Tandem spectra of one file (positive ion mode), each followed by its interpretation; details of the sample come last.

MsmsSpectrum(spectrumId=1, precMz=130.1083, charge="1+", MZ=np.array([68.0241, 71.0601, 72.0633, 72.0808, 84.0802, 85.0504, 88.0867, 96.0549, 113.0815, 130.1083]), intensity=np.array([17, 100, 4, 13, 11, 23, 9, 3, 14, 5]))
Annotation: Ion C4H12N5+, likely [M+H]+ of C4H11N5; structure open. Likely class: Organonitrogen compounds. Confidence 0.97. RT = 0.3 min.
Annotated peaks: 71.0601 = C3H7N2+; 88.0867 = C3H10N3+; 113.0815 = C4H9N4+; 130.1083 = C4H12N5+ (precursor)

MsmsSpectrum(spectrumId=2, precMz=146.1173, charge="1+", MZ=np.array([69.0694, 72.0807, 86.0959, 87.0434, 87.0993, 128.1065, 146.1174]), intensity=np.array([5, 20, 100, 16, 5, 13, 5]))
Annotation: Ion formula C7H16NO2+; adduct and structure open. Likely class: Carboxylic acids and derivatives. Confidence 1.00. RT = 0.3 min.
Annotated peaks: 69.0694 = C5H9+; 72.0807 = C4H10N+; 86.0959 = C5H12N+; 87.0434 = C4H7O2+; 128.1065 = C7H14NO+; 146.1174 = C7H16NO2+ (precursor)

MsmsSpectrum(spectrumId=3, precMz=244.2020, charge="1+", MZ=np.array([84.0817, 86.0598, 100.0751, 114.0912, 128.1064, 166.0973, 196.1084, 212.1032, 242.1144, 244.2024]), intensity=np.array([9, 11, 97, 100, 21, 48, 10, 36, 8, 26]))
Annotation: Ion formula C12H26N3O2+; adduct and structure open. Confidence 0.99. RT = 0.4 min.
Annotated peaks: 86.0598 = C4H8NO+; 100.0751 = C5H10NO+; 114.0912 = C6H12NO+; 128.1064 = C7H14NO+; 244.2024 = C12H26N3O2+ (precursor)

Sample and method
Source given for the study: Homo sapiens
MS platform: maXis
Preparation in this study: Ethanol extraction of food, fecal and plasma samples; C18 reversed-phase UHPLC, positive polarity, Bruker maXis Impact qTOF LC-MS/MS.
Method: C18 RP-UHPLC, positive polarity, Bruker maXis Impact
Extract: ethanol
Data set: CIAO C18-LC-MS/MS Positive Polarity
Repository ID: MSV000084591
